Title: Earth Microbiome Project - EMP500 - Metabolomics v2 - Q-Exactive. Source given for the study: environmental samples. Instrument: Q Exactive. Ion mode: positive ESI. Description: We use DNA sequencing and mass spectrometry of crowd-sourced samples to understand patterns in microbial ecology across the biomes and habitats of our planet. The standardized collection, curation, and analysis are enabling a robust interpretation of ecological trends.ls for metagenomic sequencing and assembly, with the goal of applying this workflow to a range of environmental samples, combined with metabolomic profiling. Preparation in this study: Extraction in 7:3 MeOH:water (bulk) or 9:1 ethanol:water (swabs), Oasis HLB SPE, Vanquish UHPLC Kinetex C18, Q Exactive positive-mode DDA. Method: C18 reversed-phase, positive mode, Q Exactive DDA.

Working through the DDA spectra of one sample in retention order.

{"title": "F1", "parent_mz": 353.2480, "charge_state": "1+", "rt_seconds": 313, "peaks": [[81.070,189,"C6H9+"],[93.070,162,"C7H9+"],[95.086,228,"C7H11+"],[105.070,163,"C8H9+"],[129.070,147,"C10H9+"],[131.085,215,"C10H11+"],[143.086,178,"C11H11+"],[145.101,154,"C11H13+"],[155.085,177,"C12H11+"],[157.101,159,"C12H13+"],[159.117,153,"C12H15+"],[169.101,292,"C13H13+"],[171.117,147,"C13H15+"],[181.101,151,"C14H13+"],[183.117,221,"C14H15+"],[195.117,152,"C15H15+"],[197.132,259,"C15H17+"],[211.148,157,"C16H19+"],[265.196,307,"C20H25+ (C4H8O2 lost)"],[289.195,305,"C22H25+ (C2H8O2 lost)"],[307.206,511,"C22H27O+ (C2H6O lost)"],[353.248,1000,"precursor"]]}
Call: Composition C24H33O2+; not identified further.

{"title": "F2", "parent_mz": 484.3628, "charge_state": "1+", "rt_seconds": 314, "peaks": [[79.054,77,"C6H7+"],[81.070,115,"C6H9+"],[93.070,100,"C7H9+"],[95.085,102,"C7H11+"],[100.076,89],[101.060,132,"C5H9O2+"],[104.107,150],[105.070,182,"C8H9+"],[107.085,112,"C8H11+"],[109.101,127,"C8H13+"],[118.087,84],[119.085,130,"C9H11+"],[121.101,109,"C9H13+"],[133.102,129,"C10H13+"],[145.101,167,"C11H13+"],[147.117,131,"C11H15+"],[159.117,170,"C12H15+"],[161.132,129,"C12H17+"],[213.164,80,"C16H21+"],[305.211,110],[413.305,1000,"C27H41O3+ (H9NO3 lost)"],[431.315,986,"C27H43O4+ (2 H2O + NH3 lost)"]]}
Call: Composition C27H50NO6+; not identified further. Likely class: Steroids and steroid derivatives.

{"title": "F3", "parent_mz": 506.3289, "charge_state": "1+", "rt_seconds": 314, "peaks": [[81.070,316,"C6H9+"],[95.086,418,"C7H11+"],[97.101,226,"C7H13+"],[107.085,290,"C8H11+"],[109.101,380,"C8H13+"],[118.086,216,"C5H12NO2+"],[121.101,317,"C9H13+"],[126.022,938,"C2H8NO3S+"],[133.101,251,"C10H13+"],[135.117,490,"C10H15+"],[145.101,233,"C11H13+"],[147.117,423,"C11H15+"],[149.132,332,"C11H17+"],[159.117,240,"C12H15+"],[161.132,464,"C12H17+"],[173.132,258,"C13H17+"],[175.148,302,"C13H19+"],[201.164,351,"C15H21+"],[215.180,459,"C16H23+"],[250.111,218,"C10H20NO4S+"],[381.315,513,"C27H41O+"],[506.330,1000,"precursor"]]}
Call: Composition C29H48NO4S+; not identified further. Likely class: Steroids and steroid derivatives.

{"title": "F4", "parent_mz": 337.2373, "charge_state": "1+", "rt_seconds": 316, "peaks": [[57.034,689,"C3H5O+"],[67.055,117,"C5H7+"],[69.070,244,"C5H9+"],[79.054,91,"C6H7+"],[81.070,166,"C6H9+"],[93.070,147,"C7H9+"],[95.086,173,"C7H11+"],[97.065,112,"C6H9O+"],[107.086,207,"C8H11+"],[109.065,348,"C7H9O+"],[109.101,94,"C8H13+"],[111.080,131,"C7H11O+"],[121.101,94,"C9H13+"],[135.117,317,"C10H15+"],[137.096,119,"C9H13O+"],[149.096,325,"C10H13O+"],[153.127,121,"C10H17O+"],[163.112,199,"C11H15O+"],[167.107,111,"C10H15O2+"],[263.201,835,"C17H27O2+ (C3H6O2 lost)"],[319.227,1000,"C20H31O3+ (H2O lost)"],[337.239,125,"precursor"]]}
Call: Composition C20H33O4+; not identified further.

{"title": "F5", "parent_mz": 394.2585, "charge_state": "1+", "rt_seconds": 317, "peaks": [[67.055,652,"C5H7+"],[71.049,529,"C4H7O+"],[79.054,582,"C6H7+"],[81.034,321,"C5H5O+"],[81.070,765,"C6H9+"],[91.054,648,"C7H7+"],[93.070,739,"C7H9+"],[95.086,618,"C7H11+"],[105.070,648,"C8H9+"],[107.049,326,"C7H7O+"],[107.086,370,"C8H11+"],[111.044,418,"C6H7O2+"],[113.060,1000,"C6H9O2+"],[117.070,764,"C9H9+"],[119.086,539,"C9H11+"],[129.069,326,"C10H9+"],[131.085,558,"C10H11+"],[133.101,404,"C10H13+"],[143.086,365,"C11H11+"],[145.101,507,"C11H13+"],[159.117,304,"C12H15+"],[187.148,334,"C14H19+"]]}
Call: Ion C22H36NO5+, likely [M+NH4]+ of C22H32O5; structure open.

{"title": "F6", "parent_mz": 542.3508, "charge_state": "1+", "rt_seconds": 318, "peaks": [[81.070,318,"C6H9+"],[91.054,274,"C7H7+"],[93.070,248,"C7H9+"],[95.085,300,"C7H11+"],[105.070,624,"C8H9+"],[107.085,396,"C8H11+"],[109.101,242,"C8H13+"],[119.085,262,"C9H11+"],[121.101,285,"C9H13+"],[126.022,831,"C2H8NO3S+"],[131.086,217,"C10H11+"],[133.101,262,"C10H13+"],[135.117,385,"C10H15+"],[145.101,238,"C11H13+"],[147.117,327,"C11H15+"],[154.086,464],[159.116,325,"C12H15+"],[161.133,370,"C12H17+"],[184.073,333],[215.179,257,"C16H23+"],[381.314,413],[506.330,1000,"C29H48NO4S+ (2 H2O lost)"]]}
Call: Level 3: related to the [M+H]+ ion of Taurodeoxycholic acid, CC(CCC(=O)NCCS(=O)(=O)O)C1CCC2C3CCC4CC(O)CCC4(C)C3CC(O)C12C, with +C3H6 (+42.0470 Da). (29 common, 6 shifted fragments) That gives C29H51NO6S ([M+H]+). The formula is firmer than the structure.

{"title": "F7", "parent_mz": 460.3056, "charge_state": "1+", "rt_seconds": 319, "peaks": [[55.055,86,"C4H7+"],[67.055,112,"C5H7+"],[79.054,130,"C6H7+"],[81.070,99,"C6H9+"],[91.054,219,"C7H7+"],[93.070,156,"C7H9+"],[95.085,91,"C7H11+"],[100.076,499,"C5H10NO+"],[101.060,524,"C5H9O2+"],[105.070,195,"C8H9+"],[107.086,82,"C8H11+"],[117.070,159,"C9H9+"],[118.086,1000,"C5H12NO2+"],[119.085,132,"C9H11+"],[129.070,124,"C10H9+"],[131.085,161,"C10H11+"],[133.101,79,"C10H13+"],[143.085,123,"C11H11+"],[145.101,94,"C11H13+"],[155.085,68,"C12H11+"],[157.101,91,"C12H13+"],[169.101,99,"C13H13+"]]}
Call: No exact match. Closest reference: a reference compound, CC(CCC(=O)NCCCCC(=O)O)C1CCC2C3C(O)CC4CC(O)CCC4(C)C3CC(O)C12C ([M+H-H2O]+ 490.3527), shifted by -30.0470 (-C2H6). 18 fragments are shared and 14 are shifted. That gives C27H42NO5+. The formula is firmer than the structure.

{"title": "F8", "parent_mz": 367.2266, "charge_state": "1+", "rt_seconds": 319, "peaks": [[79.054,255,"C6H7+"],[81.070,230,"C6H9+"],[91.054,270,"C7H7+"],[93.070,314,"C7H9+"],[95.085,270,"C7H11+"],[105.070,272,"C8H9+"],[117.070,249,"C9H9+"],[119.085,264,"C9H11+"],[129.070,316,"C10H9+"],[131.086,319,"C10H11+"],[143.086,244,"C11H11+"],[145.101,260,"C11H13+"],[155.086,210,"C12H11+"],[167.085,216,"C13H11+"],[169.101,204,"C13H13+"],[183.117,223,"C14H15+"],[261.162,235],[279.174,381,"C20H23O+ (C4H8O2 lost)"],[293.190,222,"C21H25O+ (C3H6O2 lost)"],[303.175,319,"C22H23O+ (C2H8O2 lost)"],[321.185,677,"C22H25O2+ (C2H6O lost)"],[367.225,1000,"precursor"]]}
Call: Composition C24H31O3+; not identified further.

{"title": "F9", "parent_mz": 344.2583, "charge_state": "1+", "rt_seconds": 320, "peaks": [[62.060,1000,"C2H8NO+"],[81.070,89,"C6H9+"],[85.029,320,"C4H5O2+"],[91.054,92,"C7H7+"],[93.070,100,"C7H9+"],[105.070,88,"C8H9+"],[117.070,118,"C9H9+"],[129.070,107,"C10H9+"],[131.086,146,"C10H11+"],[133.101,81,"C10H13+"],[143.085,107,"C11H11+"],[145.101,106,"C11H13+"],[157.101,96,"C12H13+"],[159.117,83,"C12H15+"],[171.117,107,"C13H15+"],[185.132,101,"C14H17+"],[199.148,88,"C15H19+"],[241.194,86,"C18H25+"],[265.195,112,"C20H25+ (C2H9NO2 lost)"],[283.206,213,"C20H27O+ (C2H7NO lost)"],[326.220,130],[344.261,256,"precursor"]]}
Call: Fragments are those of a N-acylethanolamine. Mass fits NAE 20:6, C22H33NO2, as [M+H]+.

{"title": "F10", "parent_mz": 254.2477, "charge_state": "1+", "rt_seconds": 321, "peaks": [[55.055,61,"C4H7+"],[56.050,117,"C3H6N+"],[57.070,47,"C4H9+"],[67.055,74,"C5H7+"],[69.070,90,"C5H9+"],[71.086,24,"C5H11+"],[79.054,48,"C6H7+"],[81.070,80,"C6H9+"],[82.065,39,"C5H8N+"],[83.049,22,"C5H7O+"],[83.086,67,"C6H11+"],[86.060,21,"C4H8NO+"],[93.070,56,"C7H9+"],[95.085,81,"C7H11+"],[96.081,23,"C6H10N+"],[97.101,40,"C7H13+"],[107.085,36,"C8H11+"],[109.101,37,"C8H13+"],[121.101,31,"C9H13+"],[224.237,179,"C15H30N+ (CH2O lost)"],[236.237,128,"C16H30N+ (H2O lost)"],[254.248,1000,"precursor"]]}
Call: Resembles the [M+H-H2O]+ spectrum of SPB 18:1;O2 (m/z 282.2791); the precursor differs by -C2H4. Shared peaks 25, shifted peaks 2. That gives C16H32NO+. The formula is firmer than the structure.

{"title": "F11", "parent_mz": 272.2582, "charge_state": "1+", "rt_seconds": 321, "peaks": [[55.055,45,"C4H7+"],[56.050,88,"C3H6N+"],[57.070,49,"C4H9+"],[67.055,90,"C5H7+"],[69.070,84,"C5H9+"],[79.054,44,"C6H7+"],[81.070,81,"C6H9+"],[82.065,32,"C5H8N+"],[83.086,70,"C6H11+"],[93.070,72,"C7H9+"],[95.086,91,"C7H11+"],[107.086,43,"C8H11+"],[109.101,53,"C8H13+"],[117.070,38],[121.101,52,"C9H13+"],[131.086,31],[143.086,39],[213.185,41],[224.237,196,"C15H30N+ (CH4O2 lost)"],[236.237,127,"C16H30N+ (2 H2O lost)"],[254.199,52],[254.248,1000,"C16H32NO+ (H2O lost)"]]}
Call: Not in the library, but it fragments like SPB 17:1;O2 offset by -14.0157 = -CH2. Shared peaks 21, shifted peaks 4. So [M+H]+ of C16H33NO2. The formula is firmer than the structure.

{"title": "F12", "parent_mz": 363.2529, "charge_state": "1+", "rt_seconds": 323, "peaks": [[67.055,707,"C5H7+"],[69.070,668,"C5H9+"],[79.054,708,"C6H7+"],[81.070,952,"C6H9+"],[91.054,562,"C7H7+"],[93.070,1000,"C7H9+"],[95.085,850,"C7H11+"],[105.070,785,"C8H9+"],[107.049,521,"C7H7O+"],[107.085,713,"C8H11+"],[111.044,720,"C6H7O2+"],[117.070,540,"C9H9+"],[119.086,737,"C9H11+"],[121.065,698,"C8H9O+"],[123.080,795,"C8H11O+"],[131.085,642,"C10H11+"],[133.101,653,"C10H13+"],[145.101,558,"C11H13+"],[281.190,549,"C20H25O+ (C2H10O3 lost)"],[299.200,782,"C20H27O2+ (C2H8O2 lost)"],[345.241,664],[363.253,798,"precursor"]]}
Call: Composition C22H35O4+; not identified further.

{"title": "F13", "parent_mz": 418.2948, "charge_state": "1+", "rt_seconds": 324, "peaks": [[67.055,350,"C5H7+"],[79.054,399,"C6H7+"],[81.070,429,"C6H9+"],[91.054,773,"C7H7+"],[93.070,551,"C7H9+"],[95.086,614,"C7H11+"],[101.060,396,"C5H9O2+"],[105.070,411,"C8H9+"],[107.085,377,"C8H11+"],[117.070,1000,"C9H9+"],[118.086,978,"C5H12NO2+"],[119.085,574,"C9H11+"],[121.101,386,"C9H13+"],[129.070,296,"C10H9+"],[131.085,862,"C10H11+"],[133.101,393,"C10H13+"],[143.085,310,"C11H11+"],[145.101,574,"C11H13+"],[157.101,279,"C12H13+"],[159.117,395,"C12H15+"],[171.117,299,"C13H15+"],[173.133,279,"C13H17+"]]}
Call: Ion C25H40NO4+, likely [M+H]+ of C25H39NO4; structure open.

{"title": "F14", "parent_mz": 356.2794, "charge_state": "1+", "rt_seconds": 325, "peaks": [[55.055,62,"C4H7+"],[57.070,23],[60.081,151,"C3H10N+"],[69.070,96,"C5H9+"],[71.086,30],[81.070,29],[83.086,119,"C6H11+"],[85.028,1000,"C4H5O2+"],[93.070,20],[95.086,28],[97.101,204,"C7H13+"],[105.070,22],[111.117,47,"C8H15+"],[121.101,23],[144.102,39],[177.164,56,"C13H21+"],[195.174,45,"C13H23O+"],[297.207,117,"C17H29O4+ (C3H9N lost)"],[339.196,23],[356.280,576,"precursor"]]}
Call: CAR 13:1, C20H37NO4, [M+H]+; acylcarnitine by its class-specific fragments.

{"title": "F15", "parent_mz": 405.3103, "charge_state": "1+", "rt_seconds": 326, "peaks": [[67.055,84,"C5H7+"],[79.054,84,"C6H7+"],[81.070,88,"C6H9+"],[84.081,1000,"C5H10N+"],[91.054,96,"C7H7+"],[93.070,89,"C7H9+"],[95.086,69,"C7H11+"],[105.070,82,"C8H9+"],[107.049,48,"C7H7O+"],[107.086,52,"C8H11+"],[109.065,46,"C7H9O+"],[117.070,62,"C9H9+"],[119.085,89,"C9H11+"],[121.101,45,"C9H13+"],[128.070,37,"C6H10NO2+"],[129.102,541,"C6H13N2O+"],[130.086,422,"C6H12NO2+"],[131.086,65,"C10H11+"],[133.101,67,"C10H13+"],[147.113,222,"C6H15N2O2+"],[361.236,41],[405.313,318,"precursor"]]}
Call: Lipid FA 18:4 amide of lysine (C24H40N2O3, [M+H]+), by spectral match. Double-bond position and branching are not determined. (N-acyl amide)

{"title": "F16", "parent_mz": 361.2373, "charge_state": "1+", "rt_seconds": 326, "peaks": [[79.054,345,"C6H7+"],[81.070,471,"C6H9+"],[87.044,1000,"C4H7O2+"],[91.054,391,"C7H7+"],[93.070,448,"C7H9+"],[105.070,477,"C8H9+"],[115.039,591,"C5H7O3+"],[115.075,421,"C6H11O2+"],[117.070,370,"C9H9+"],[119.086,389,"C9H11+"],[129.070,353,"C10H9+"],[131.085,517,"C10H11+"],[133.101,391,"C10H13+"],[143.070,920,"C7H11O3+"],[143.085,325,"C11H11+"],[157.101,307,"C12H13+"],[185.132,563,"C14H17+"],[243.174,494,"C17H23O+"],[271.169,320,"C18H23O2+ (C4H10O2 lost)"],[297.185,521,"C20H25O2+ (C2H8O2 lost)"],[343.226,392,"C22H31O3+ (H2O lost)"],[361.237,778,"precursor"]]}
Call: Composition C22H33O4+; not identified further.

{"title": "F17", "parent_mz": 414.3324, "charge_state": "1+", "rt_seconds": 327, "peaks": [[67.055,29,"C5H7+"],[71.086,37,"C5H11+"],[81.070,48,"C6H9+"],[84.081,1000,"C5H10N+"],[93.070,35],[95.086,50,"C7H11+"],[101.107,62,"C5H13N2+"],[110.071,30],[119.086,33],[126.022,40],[129.102,650,"C6H13N2O+"],[130.086,628,"C6H12NO2+"],[141.102,58,"C7H13N2O+"],[147.113,521,"C6H15N2O2+"],[186.124,83,"C8H16N3O2+"],[187.107,44,"C8H15N2O3+"],[204.134,166,"C8H18N3O3+"],[211.206,45],[240.232,39],[294.279,37,"C19H36NO+"],[396.220,28],[414.333,628,"precursor"]]}
Call: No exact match. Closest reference: Lys-C14:0, CCCCCCCCCCCCCC(=O)NC(CCCCN)C(=O)O ([M+H]+ 357.3112), shifted by +57.0215 (+C2H3NO). 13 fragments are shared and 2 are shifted. Ion C22H44N3O4+, neutral C22H43N3O4. The formula is firmer than the structure.

{"title": "F18", "parent_mz": 189.1272, "charge_state": "1+", "rt_seconds": 329, "peaks": [[67.055,41,"C5H7+"],[79.054,43,"C6H7+"],[81.070,49,"C6H9+"],[91.054,173,"C7H7+ (C6H10O lost)"],[93.070,54,"C7H9+ (C6H8O lost)"],[95.085,47,"C7H11+ (C6H6O lost)"],[105.070,186,"C8H9+ (C5H8O lost)"],[107.049,39,"C7H7O+ (C6H10 lost)"],[107.086,45,"C8H11+ (C5H6O lost)"],[117.070,127,"C9H9+ (C4H8O lost)"],[119.085,315,"C9H11+ (C4H6O lost)"],[129.070,165,"C10H9+ (C3H8O lost)"],[131.085,40,"C10H11+ (C3H6O lost)"],[133.101,208,"C10H13+ (C3H4O lost)"],[143.085,132,"C11H11+ (C2H6O lost)"],[145.101,450,"C11H13+ (C2H4O lost)"],[147.080,171,"C10H11O+ (C3H6 lost)"],[147.117,104,"C11H15+ (C2H2O lost)"],[161.096,59,"C11H13O+ (C2H4 lost)"],[161.133,101,"C12H17+ (CO lost)"],[171.117,164,"C13H15+ (H2O lost)"],[189.127,1000,"precursor"]]}
Call: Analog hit: Dihydrojasmonic Acid | CCCCCC1C(=O)CCC1CC(=O)O | [M+H-2H2O]+ | delta +12.0000 | +C. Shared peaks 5, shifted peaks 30. Ion formula C13H17O+. The link is tentative.

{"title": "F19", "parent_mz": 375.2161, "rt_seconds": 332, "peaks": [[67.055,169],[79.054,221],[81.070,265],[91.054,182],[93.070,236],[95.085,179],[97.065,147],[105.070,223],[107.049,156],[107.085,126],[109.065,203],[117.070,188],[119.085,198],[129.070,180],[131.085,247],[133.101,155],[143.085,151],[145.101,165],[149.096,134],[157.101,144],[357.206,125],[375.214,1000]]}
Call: No confident match or formula.

{"title": "F20", "parent_mz": 389.2684, "charge_state": "1+", "rt_seconds": 333, "peaks": [[67.055,506,"C5H7+"],[79.054,434,"C6H7+"],[81.070,603,"C6H9+"],[91.054,385,"C7H7+"],[93.070,647,"C7H9+"],[95.086,506,"C7H11+"],[105.070,515,"C8H9+"],[107.085,656,"C8H11+"],[119.086,594,"C9H11+"],[121.101,509,"C9H13+"],[131.085,1000,"C10H11+"],[133.101,513,"C10H13+"],[145.101,433,"C11H13+"],[149.096,789,"C10H13O+"],[159.117,398,"C12H15+"],[169.101,477,"C13H13+"],[171.117,478,"C13H15+"],[307.206,542],[325.216,529,"C22H29O2+ (C2H8O2 lost)"],[353.247,607,"C24H33O2+ (2 H2O lost)"],[371.258,637,"C24H35O3+ (H2O lost)"],[389.270,663,"precursor"]]}
Call: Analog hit: FA 20:5;O | [M+H-H2O]+ | delta +88.0524 | +C4H8O2. (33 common, 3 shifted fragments) Ion formula C24H37O4+. The formula is firmer than the structure.

{"title": "F21", "parent_mz": 184.0728, "charge_state": "1+", "rt_seconds": 334, "peaks": [[60.081,124,"C3H10N+"],[71.073,16],[86.096,586,"C5H12N+ (H3PO4 lost)"],[98.984,28,"H4O4P+ (C5H11N lost)"],[104.107,18],[125.000,405,"C2H6O4P+ (C3H9N lost)"],[141.070,15],[142.073,62],[156.089,33],[169.096,16],[184.073,1000,"precursor"]]}
Call: Composition C5H15NO4P+; not identified further.

{"title": "F22", "parent_mz": 382.2949, "charge_state": "1+", "rt_seconds": 336, "peaks": [[55.055,39,"C4H7+"],[60.081,199,"C3H10N+"],[67.055,36,"C5H7+"],[69.070,524,"C5H9+"],[81.070,68,"C6H9+"],[83.086,59,"C6H11+"],[85.028,1000,"C4H5O2+"],[93.070,28],[95.085,61,"C7H11+"],[97.101,59,"C7H13+"],[109.101,184,"C8H13+"],[111.117,31,"C8H15+"],[121.101,30,"C9H13+"],[123.117,168,"C9H15+"],[139.112,30],[144.102,62,"C7H14NO2+"],[147.117,30,"C11H15+"],[153.127,46],[203.179,40,"C15H23+"],[241.143,30],[255.159,37],[382.295,711,"precursor"]]}
Call: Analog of CAR 18:2; mass difference -42.0470, -C3H6. (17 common, 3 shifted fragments) Formula C22H39NO4, [M+H]+. Reads as C3H6 fewer (shorter chain). The link is tentative.

{"title": "F23", "parent_mz": 359.2574, "charge_state": "1+", "rt_seconds": 338, "peaks": [[57.034,322,"C3H5O+"],[67.055,972,"C5H7+"],[69.070,297,"C5H9+"],[79.054,916,"C6H7+"],[81.070,861,"C6H9+"],[91.054,992,"C7H7+"],[93.070,1000,"C7H9+"],[95.085,693,"C7H11+"],[105.070,666,"C8H9+"],[107.086,441,"C8H11+"],[117.070,579,"C9H9+"],[119.085,626,"C9H11+"],[121.101,355,"C9H13+"],[129.055,353,"C6H9O3+"],[129.070,313,"C10H9+"],[131.085,766,"C10H11+"],[133.101,459,"C10H13+"],[145.101,406,"C11H13+"],[147.117,273,"C11H15+"],[159.117,336,"C12H15+"],[187.148,309,"C14H19+"],[359.259,376,"precursor"]]}
Call: Composition C23H35O3+; not identified further.

{"title": "F24", "parent_mz": 357.3109, "charge_state": "1+", "rt_seconds": 338, "peaks": [[67.055,40,"C5H7+"],[79.054,48,"C6H7+"],[81.070,63,"C6H9+"],[84.081,1000,"C5H10N+"],[85.028,43,"C4H5O2+"],[91.054,46,"C7H7+"],[93.070,50,"C7H9+"],[95.085,45,"C7H11+"],[105.070,59,"C8H9+"],[107.049,36],[117.070,43,"C9H9+"],[119.086,51,"C9H11+"],[129.070,36,"C10H9+"],[130.086,110,"C6H12NO2+"],[131.086,52,"C10H11+"],[143.085,43,"C11H11+"],[145.101,40,"C11H13+"],[147.113,55,"C6H15N2O2+"],[169.101,40,"C13H13+"],[294.279,99,"C19H36NO+ (CH5NO2 lost)"],[339.194,59],[357.312,135,"precursor"]]}
Call: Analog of Lys-C13:0 (CCCCCCCCCCCCC(=O)NC(CCCCN)C(=O)O); mass difference +14.0157, +CH2. 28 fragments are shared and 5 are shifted. So [M+H]+ of C20H40N2O3. Likely change: one more CH2 (methylated form or homolog). Treat the relationship as a lead only.

{"title": "F25", "parent_mz": 261.1848, "charge_state": "1+", "rt_seconds": 339, "peaks": [[67.055,178,"C5H7+"],[81.070,201,"C6H9+"],[91.054,397,"C7H7+"],[93.070,219,"C7H9+"],[95.085,209,"C7H11+"],[105.070,327,"C8H9+"],[117.070,171,"C9H9+"],[119.085,349,"C9H11+"],[131.085,308,"C10H11+"],[133.101,352,"C10H13+"],[145.101,269,"C11H13+"],[147.117,219,"C11H15+"],[159.117,267,"C12H15+"],[169.101,206],[173.132,233,"C13H17+ (C4H8O2 lost)"],[183.117,163,"C14H15+ (C3H10O2 lost)"],[187.112,173,"C13H15O+ (C4H10O lost)"],[201.164,159,"C15H21+ (C2H4O2 lost)"],[215.143,160,"C15H19O+ (C2H6O lost)"],[225.164,148,"C17H21+ (2 H2O lost)"],[243.174,168,"C17H23O+ (H2O lost)"],[261.185,1000,"precursor"]]}
Call: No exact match. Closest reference: FA 20:4;O ([M+H-H2O]+ 303.2319), shifted by -42.0470 (-C3H6). (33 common, 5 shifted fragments) Ion formula C17H25O2+. The link is tentative.
